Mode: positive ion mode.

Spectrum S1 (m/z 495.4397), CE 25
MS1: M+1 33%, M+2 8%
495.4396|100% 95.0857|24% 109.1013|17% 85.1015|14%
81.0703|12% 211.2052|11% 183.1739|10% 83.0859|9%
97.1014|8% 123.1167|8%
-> Tentative composition C31H59O4+. Confidence 0.80. RT = 1018 s.
Peaks: m/z 495.4396 C31H59O4+ (precursor); m/z 211.2052 C14H27O+; m/z 183.1739 C12H23O+; m/z 123.1167 C9H15+; m/z 109.1013 C8H13+; m/z 97.1014 C7H13+; m/z 95.0857 C7H11+; m/z 85.1015 C6H13+; m/z 83.0859 C6H11+; m/z 81.0703 C6H9+

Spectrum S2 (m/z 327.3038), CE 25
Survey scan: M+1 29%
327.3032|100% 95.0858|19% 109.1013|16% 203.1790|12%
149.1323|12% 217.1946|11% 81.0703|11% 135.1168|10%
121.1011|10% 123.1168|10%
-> Ion formula C24H39+; adduct and structure open. Confidence 0.92. RT = 986 s.
Peaks: m/z 327.3032 C24H39+ (precursor); m/z 217.1946 C16H25+; m/z 203.1790 C15H23+; m/z 149.1323 C11H17+; m/z 135.1168 C10H15+; m/z 123.1168 C9H15+; m/z 121.1011 C9H13+; m/z 109.1013 C8H13+; m/z 95.0858 C7H11+; m/z 81.0703 C6H9+

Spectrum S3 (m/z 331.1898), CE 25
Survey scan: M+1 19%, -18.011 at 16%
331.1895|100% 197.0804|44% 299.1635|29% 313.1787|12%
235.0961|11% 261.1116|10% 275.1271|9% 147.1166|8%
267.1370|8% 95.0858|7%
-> Ion formula C20H27O4+; adduct and structure open. Confidence 0.99. RT = 984 s.
Peaks: m/z 331.1895 C20H27O4+ (precursor); m/z 299.1635 C19H23O3+ loss of CH4O; m/z 275.1271 C16H19O4+ loss of C4H8; m/z 261.1116 C15H17O4+ loss of C5H10; m/z 235.0961 C13H15O4+ loss of C7H12; m/z 197.0804 C10H13O4+; m/z 147.1166 C11H15+; m/z 95.0858 C7H11+

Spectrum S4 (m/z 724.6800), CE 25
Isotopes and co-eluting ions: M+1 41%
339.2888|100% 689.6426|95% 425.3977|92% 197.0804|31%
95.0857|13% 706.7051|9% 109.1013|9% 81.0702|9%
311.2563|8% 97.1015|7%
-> Lipid: DG 18:1_24:0 (C45H86O5, [M+NH4]+). RT = 985 s.
Peaks: m/z 689.6426 C45H85O4+ loss of H2O + NH3; m/z 425.3977 C27H53O3+; m/z 339.2888 C21H39O3+; m/z 197.0804 C10H13O4+; m/z 109.1013 C8H13+; m/z 97.1015 C7H13+; m/z 95.0857 C7H11+; m/z 81.0702 C6H9+

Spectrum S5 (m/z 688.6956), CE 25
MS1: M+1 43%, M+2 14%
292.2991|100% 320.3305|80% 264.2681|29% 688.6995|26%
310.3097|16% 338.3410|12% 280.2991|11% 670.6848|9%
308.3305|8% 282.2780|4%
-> Ion formula C46H90NO2+; adduct and structure open. Likely class: Sphingolipids. Confidence 0.99. RT = 992 s.
Peaks: m/z 688.6995 C46H90NO2+ (precursor); m/z 670.6848 C46H88NO+ loss of H2O; m/z 338.3410 C22H44NO+; m/z 320.3305 C22H42N+; m/z 310.3097 C20H40NO+; m/z 308.3305 C21H42N+; m/z 292.2991 C20H38N+; m/z 280.2991 C19H38N+; m/z 264.2681 C18H34N+

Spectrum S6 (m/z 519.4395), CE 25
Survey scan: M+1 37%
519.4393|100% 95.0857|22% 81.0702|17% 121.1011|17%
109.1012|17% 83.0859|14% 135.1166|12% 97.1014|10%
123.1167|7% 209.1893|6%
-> Ion formula C33H59O4+; adduct and structure open. Confidence 0.94. RT = 990 s.
Peaks: m/z 519.4393 C33H59O4+ (precursor); m/z 209.1893 C14H25O+; m/z 135.1166 C10H15+; m/z 123.1167 C9H15+; m/z 121.1011 C9H13+; m/z 109.1012 C8H13+; m/z 97.1014 C7H13+; m/z 95.0857 C7H11+; m/z 83.0859 C6H11+; m/z 81.0702 C6H9+

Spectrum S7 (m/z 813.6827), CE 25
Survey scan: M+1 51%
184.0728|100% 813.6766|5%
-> C47H94N2O6P+; most likely C47H93N2O6P as [M+H]+. No structure assigned. Confidence 0.97. RT = 1004 s.
Peaks: m/z 813.6766 C47H94N2O6P+ (precursor); m/z 184.0728 C5H15NO4P+

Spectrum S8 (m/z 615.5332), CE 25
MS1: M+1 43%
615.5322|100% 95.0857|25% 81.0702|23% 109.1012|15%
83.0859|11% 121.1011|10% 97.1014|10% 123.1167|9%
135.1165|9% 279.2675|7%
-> Ion formula C40H71O4+; adduct and structure open. Confidence 0.92. RT = 1000 s.
Peaks: m/z 615.5322 C40H71O4+ (precursor); m/z 279.2675 C19H35O+; m/z 135.1165 C10H15+; m/z 123.1167 C9H15+; m/z 121.1011 C9H13+; m/z 109.1012 C8H13+; m/z 97.1014 C7H13+; m/z 95.0857 C7H11+; m/z 83.0859 C6H11+; m/z 81.0702 C6H9+

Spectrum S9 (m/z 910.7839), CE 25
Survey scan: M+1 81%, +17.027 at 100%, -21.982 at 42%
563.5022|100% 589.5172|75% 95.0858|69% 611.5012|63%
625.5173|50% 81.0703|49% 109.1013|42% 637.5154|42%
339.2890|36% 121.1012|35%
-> Level 3: TG 55:6 | C58H100O6 | [M+NH4]+. RT = 1021 s.
Peaks: m/z 625.5173 C41H69O4+; m/z 563.5022 C36H67O4+; m/z 339.2890 C21H39O3+; m/z 121.1012 C9H13+; m/z 109.1013 C8H13+; m/z 95.0858 C7H11+; m/z 81.0703 C6H9+

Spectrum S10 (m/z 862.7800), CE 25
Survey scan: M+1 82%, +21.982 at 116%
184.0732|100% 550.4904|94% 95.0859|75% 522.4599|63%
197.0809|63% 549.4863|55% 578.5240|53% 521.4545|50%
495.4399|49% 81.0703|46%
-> Level 3: TG 51:2 | C54H100O6 | [M+NH4]+. RT = 1016 s.
Peaks: m/z 549.4863 C35H65O4+; m/z 495.4399 C31H59O4+; m/z 197.0809 C10H13O4+; m/z 95.0859 C7H11+; m/z 81.0703 C6H9+

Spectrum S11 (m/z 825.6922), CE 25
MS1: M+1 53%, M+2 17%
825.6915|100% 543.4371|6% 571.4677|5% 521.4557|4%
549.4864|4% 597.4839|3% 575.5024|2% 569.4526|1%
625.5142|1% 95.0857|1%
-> C51H94NaO6+; most likely C51H94O6 as [M+Na]+. No structure assigned. Confidence 0.99. RT = 1014 s.
Peaks: m/z 825.6915 C51H94NaO6+ (precursor); m/z 597.4839 C37H66NaO4+; m/z 569.4526 C35H62NaO4+; m/z 543.4371 C33H60NaO4+; m/z 95.0857 C7H11+

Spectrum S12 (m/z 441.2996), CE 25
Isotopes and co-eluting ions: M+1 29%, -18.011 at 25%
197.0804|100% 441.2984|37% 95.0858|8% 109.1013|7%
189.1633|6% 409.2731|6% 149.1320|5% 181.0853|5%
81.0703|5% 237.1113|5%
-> Tentative composition C28H41O4+. Confidence 0.89. RT = 983 s.
Peaks: m/z 441.2984 C28H41O4+ (precursor); m/z 409.2731 C27H37O3+ loss of CH4O; m/z 237.1113 C13H17O4+; m/z 197.0804 C10H13O4+; m/z 189.1633 C14H21+; m/z 181.0853 C10H13O3+; m/z 149.1320 C11H17+; m/z 109.1013 C8H13+; m/z 95.0858 C7H11+; m/z 81.0703 C6H9+

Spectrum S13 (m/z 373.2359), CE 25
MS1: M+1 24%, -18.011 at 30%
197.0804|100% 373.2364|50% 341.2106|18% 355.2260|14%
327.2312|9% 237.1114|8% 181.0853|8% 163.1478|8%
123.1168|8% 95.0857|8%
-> Ion formula C23H33O4+; adduct and structure open. Confidence 0.98. RT = 985 s.
Peaks: m/z 373.2364 C23H33O4+ (precursor); m/z 355.2260 C23H31O3+ loss of H2O; m/z 341.2106 C22H29O3+ loss of CH4O; m/z 327.2312 C22H31O2+ loss of CH2O2; m/z 237.1114 C13H17O4+; m/z 197.0804 C10H13O4+; m/z 181.0853 C10H13O3+; m/z 163.1478 C12H19+; m/z 123.1168 C9H15+; m/z 95.0857 C7H11+

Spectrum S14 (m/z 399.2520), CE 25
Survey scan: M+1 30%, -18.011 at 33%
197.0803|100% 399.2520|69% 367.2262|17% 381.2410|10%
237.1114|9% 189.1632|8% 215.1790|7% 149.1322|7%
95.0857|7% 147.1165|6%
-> Ion formula C25H35O4+; adduct and structure open. Confidence 0.98. RT = 983 s.
Peaks: m/z 399.2520 C25H35O4+ (precursor); m/z 367.2262 C24H31O3+ loss of CH4O; m/z 237.1114 C13H17O4+; m/z 215.1790 C16H23+; m/z 197.0803 C10H13O4+; m/z 189.1632 C14H21+; m/z 149.1322 C11H17+; m/z 147.1165 C11H15+; m/z 95.0857 C7H11+

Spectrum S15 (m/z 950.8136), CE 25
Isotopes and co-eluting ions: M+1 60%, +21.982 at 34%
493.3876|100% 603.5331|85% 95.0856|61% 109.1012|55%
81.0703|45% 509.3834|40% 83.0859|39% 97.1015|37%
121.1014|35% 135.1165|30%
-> triacylglycerol; TG 58:7; C61H104O6; [M+NH4]+. Sum composition; the individual chains are not resolved. RT = 1011 s.
Peaks: m/z 603.5331 C39H71O4+; m/z 509.3834 C30H53O6+; m/z 493.3876 C30H53O5+; m/z 135.1165 C10H15+; m/z 121.1014 C9H13+; m/z 109.1012 C8H13+; m/z 97.1015 C7H13+; m/z 95.0856 C7H11+; m/z 83.0859 C6H11+; m/z 81.0703 C6H9+

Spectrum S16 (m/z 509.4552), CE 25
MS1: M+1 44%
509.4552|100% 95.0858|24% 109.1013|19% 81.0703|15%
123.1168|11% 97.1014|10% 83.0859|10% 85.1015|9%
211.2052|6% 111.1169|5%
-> Tentative composition C32H61O4+. Confidence 0.81. RT = 1021 s.
Peaks: m/z 509.4552 C32H61O4+ (precursor); m/z 211.2052 C14H27O+; m/z 123.1168 C9H15+; m/z 111.1169 C8H15+; m/z 109.1013 C8H13+; m/z 97.1014 C7H13+; m/z 95.0858 C7H11+; m/z 85.1015 C6H13+; m/z 83.0859 C6H11+; m/z 81.0703 C6H9+

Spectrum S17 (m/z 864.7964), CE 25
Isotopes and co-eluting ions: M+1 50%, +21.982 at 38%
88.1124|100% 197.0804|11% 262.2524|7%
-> Ion formula C54H106NO6+; adduct and structure open. Confidence 0.97. RT = 1016 s.
Peaks: m/z 262.2524 C18H32N+; m/z 197.0804 C10H13O4+

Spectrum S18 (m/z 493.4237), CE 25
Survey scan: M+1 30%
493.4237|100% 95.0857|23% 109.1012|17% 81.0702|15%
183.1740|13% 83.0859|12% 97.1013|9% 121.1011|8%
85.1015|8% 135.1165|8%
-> Ion formula C31H57O4+; adduct and structure open. Confidence 0.99. RT = 987 s.
Peaks: m/z 493.4237 C31H57O4+ (precursor); m/z 183.1740 C12H23O+; m/z 135.1165 C10H15+; m/z 121.1011 C9H13+; m/z 109.1012 C8H13+; m/z 97.1013 C7H13+; m/z 95.0857 C7H11+; m/z 85.1015 C6H13+; m/z 83.0859 C6H11+; m/z 81.0702 C6H9+

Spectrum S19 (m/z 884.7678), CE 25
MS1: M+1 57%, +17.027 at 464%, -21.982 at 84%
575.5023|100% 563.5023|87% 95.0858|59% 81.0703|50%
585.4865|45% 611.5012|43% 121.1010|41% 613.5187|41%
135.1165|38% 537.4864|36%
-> Lipid: TG 53:5 (C56H98O6, [M+NH4]+). RT = 1020 s.
Peaks: m/z 613.5187 C40H69O4+; m/z 585.4865 C38H65O4+; m/z 575.5023 C37H67O4+; m/z 563.5023 C36H67O4+; m/z 537.4864 C34H65O4+; m/z 135.1165 C10H15+; m/z 121.1010 C9H13+; m/z 95.0858 C7H11+; m/z 81.0703 C6H9+

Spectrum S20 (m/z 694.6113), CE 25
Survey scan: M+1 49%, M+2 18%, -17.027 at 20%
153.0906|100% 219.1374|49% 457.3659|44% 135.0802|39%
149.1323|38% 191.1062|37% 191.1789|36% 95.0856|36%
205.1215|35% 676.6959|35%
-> C46H80NO3+; most likely C46H76O3 as [M+NH4]+. No structure assigned. Confidence 0.93. RT = 996 s.
Ranked candidates for C46H76O3 [M+NH4]+: CCCCCCCCCCCCCCCCCC(=O)Oc1cc2c(c(C)c1C)OC(C)(CCC=C(C)CCC=C(C)CCC=C(C)C)CC2 (in silico): 0.11; not listed: 0.89
Peaks: m/z 219.1374 C14H19O2+; m/z 205.1215 C13H17O2+; m/z 191.1789 C14H23+; m/z 191.1062 C12H15O2+; m/z 153.0906 C9H13O2+; m/z 149.1323 C11H17+; m/z 135.0802 C9H11O+; m/z 95.0856 C7H11+

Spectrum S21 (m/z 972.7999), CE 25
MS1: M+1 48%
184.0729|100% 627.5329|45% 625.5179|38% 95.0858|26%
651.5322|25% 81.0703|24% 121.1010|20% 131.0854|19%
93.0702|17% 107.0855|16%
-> Best formula C63H102O6 as [M+NH4]+; not identified further. RT = 1007 s.
Peaks: m/z 627.5329 C41H71O4+; m/z 625.5179 C41H69O4+; m/z 184.0729 C9H12O4+•; m/z 131.0854 C10H11+; m/z 121.1010 C9H13+; m/z 107.0855 C8H11+; m/z 95.0858 C7H11+; m/z 93.0702 C7H9+; m/z 81.0703 C6H9+

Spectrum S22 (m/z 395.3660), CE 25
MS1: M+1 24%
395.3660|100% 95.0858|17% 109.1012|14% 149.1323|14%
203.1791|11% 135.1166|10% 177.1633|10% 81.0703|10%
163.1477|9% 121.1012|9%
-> Ion formula C29H47+; adduct and structure open. Likely class: Steroids and steroid derivatives. Confidence 0.99. RT = 986 s.
Peaks: m/z 395.3660 C29H47+ (precursor); m/z 203.1791 C15H23+; m/z 177.1633 C13H21+; m/z 163.1477 C12H19+; m/z 149.1323 C11H17+; m/z 135.1166 C10H15+; m/z 121.1012 C9H13+; m/z 109.1012 C8H13+; m/z 95.0858 C7H11+; m/z 81.0703 C6H9+

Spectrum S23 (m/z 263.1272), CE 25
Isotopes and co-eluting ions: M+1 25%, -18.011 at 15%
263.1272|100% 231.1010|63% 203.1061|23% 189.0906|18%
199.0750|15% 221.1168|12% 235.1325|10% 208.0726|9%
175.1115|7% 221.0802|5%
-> Ion formula C15H19O4+; adduct and structure open. Confidence 0.99. RT = 984 s.
Peaks: m/z 263.1272 C15H19O4+ (precursor); m/z 235.1325 C14H19O3+ loss of CO; m/z 231.1010 C14H15O3+ loss of CH4O; m/z 221.1168 C13H17O3+ loss of C2H2O; m/z 221.0802 C12H13O4+ loss of C3H6; m/z 208.0726 C11H12O4+•; m/z 203.1061 C13H15O2+ loss of C2H4O2; m/z 199.0750 C13H11O2+ loss of C2H8O2; m/z 189.0906 C12H13O2+ loss of C3H6O2; m/z 175.1115 C12H15O+ loss of C3H4O3

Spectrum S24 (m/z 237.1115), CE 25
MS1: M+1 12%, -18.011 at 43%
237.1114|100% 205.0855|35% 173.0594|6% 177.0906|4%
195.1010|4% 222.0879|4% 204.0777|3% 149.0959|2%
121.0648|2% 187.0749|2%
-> Ion formula C13H17O4+; adduct and structure open. Confidence 1.00. RT = 983 s.
Peaks: m/z 237.1114 C13H17O4+ (precursor); m/z 222.0879 C12H14O4+•; m/z 205.0855 C12H13O3+ loss of CH4O; m/z 195.1010 C11H15O3+ loss of C2H2O; m/z 187.0749 C12H11O2+ loss of CH6O2; m/z 177.0906 C11H13O2+ loss of C2H4O2; m/z 173.0594 C11H9O2+ loss of C2H8O2; m/z 149.0959 C10H13O+ loss of C3H4O3; m/z 121.0648 C8H9O+

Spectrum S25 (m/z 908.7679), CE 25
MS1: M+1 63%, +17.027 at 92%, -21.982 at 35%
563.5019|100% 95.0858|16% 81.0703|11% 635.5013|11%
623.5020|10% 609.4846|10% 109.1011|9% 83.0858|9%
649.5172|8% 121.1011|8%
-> [M+NH4]+ of TG 55:7, C58H98O6 (rule-based lipid annotation). RT = 1013 s.
Peaks: m/z 649.5172 C43H69O4+; m/z 623.5020 C41H67O4+; m/z 563.5019 C36H67O4+; m/z 121.1011 C9H13+; m/z 109.1011 C8H13+; m/z 95.0858 C7H11+; m/z 83.0858 C6H11+; m/z 81.0703 C6H9+

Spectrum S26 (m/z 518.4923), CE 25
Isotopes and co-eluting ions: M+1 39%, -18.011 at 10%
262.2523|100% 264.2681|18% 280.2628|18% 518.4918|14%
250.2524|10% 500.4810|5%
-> Ion formula C34H64NO2+; adduct and structure open. Confidence 1.00. RT = 999 s.
Peaks: m/z 518.4918 C34H64NO2+ (precursor); m/z 280.2628 C18H34NO+; m/z 264.2681 C18H34N+; m/z 262.2523 C18H32N+; m/z 250.2524 C17H32N+

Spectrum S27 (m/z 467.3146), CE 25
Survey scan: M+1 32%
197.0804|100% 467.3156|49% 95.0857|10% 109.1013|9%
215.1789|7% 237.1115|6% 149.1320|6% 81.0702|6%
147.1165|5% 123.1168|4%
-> Tentative composition C30H43O4+. Confidence 0.74. RT = 983 s.
Peaks: m/z 467.3156 C30H43O4+ (precursor); m/z 237.1115 C13H17O4+; m/z 215.1789 C16H23+; m/z 197.0804 C10H13O4+; m/z 149.1320 C11H17+; m/z 147.1165 C11H15+; m/z 123.1168 C9H15+; m/z 109.1013 C8H13+; m/z 95.0857 C7H11+; m/z 81.0702 C6H9+

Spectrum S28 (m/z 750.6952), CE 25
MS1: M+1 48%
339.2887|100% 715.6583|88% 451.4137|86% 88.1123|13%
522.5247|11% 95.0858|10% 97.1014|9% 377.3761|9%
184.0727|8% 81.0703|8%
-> Ion formula C47H92NO5+; adduct and structure open. Confidence 1.00. RT = 981 s.
Peaks: m/z 715.6583 C47H87O4+ loss of H2O + NH3; m/z 522.5247 C34H68NO2+; m/z 451.4137 C29H55O3+; m/z 339.2887 C21H39O3+; m/z 97.1014 C7H13+; m/z 95.0858 C7H11+; m/z 81.0703 C6H9+

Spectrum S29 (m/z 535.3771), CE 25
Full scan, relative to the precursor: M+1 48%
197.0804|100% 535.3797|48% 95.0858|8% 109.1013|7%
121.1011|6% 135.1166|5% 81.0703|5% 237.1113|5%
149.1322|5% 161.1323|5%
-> Tentative composition C35H51O4+. Confidence 0.69. RT = 982 s.
Peaks: m/z 535.3797 C35H51O4+ (precursor); m/z 237.1113 C13H17O4+; m/z 197.0804 C10H13O4+; m/z 161.1323 C12H17+; m/z 149.1322 C11H17+; m/z 135.1166 C10H15+; m/z 121.1011 C9H13+; m/z 109.1013 C8H13+; m/z 95.0858 C7H11+; m/z 81.0703 C6H9+

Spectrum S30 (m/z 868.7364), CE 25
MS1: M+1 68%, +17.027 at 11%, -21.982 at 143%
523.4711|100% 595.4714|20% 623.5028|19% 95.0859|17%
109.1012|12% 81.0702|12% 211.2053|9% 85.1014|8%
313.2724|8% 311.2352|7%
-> C55H98NO6+; most likely C55H94O6 as [M+NH4]+. No structure assigned. Likely class: Glycerolipids. Confidence 0.99. RT = 1002 s.
Peaks: m/z 623.5028 C41H67O4+; m/z 595.4714 C39H63O4+; m/z 523.4711 C33H63O4+; m/z 211.2053 C14H27O+; m/z 109.1012 C8H13+; m/z 95.0859 C7H11+; m/z 85.1014 C6H13+; m/z 81.0702 C6H9+

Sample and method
Source: Homo sapiens
Acquired on: ABI Sciex 6600 TripleTOF
Genotype: circLARP2 knockout
Strain: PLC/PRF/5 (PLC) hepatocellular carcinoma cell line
Material: Cultured cells
Sample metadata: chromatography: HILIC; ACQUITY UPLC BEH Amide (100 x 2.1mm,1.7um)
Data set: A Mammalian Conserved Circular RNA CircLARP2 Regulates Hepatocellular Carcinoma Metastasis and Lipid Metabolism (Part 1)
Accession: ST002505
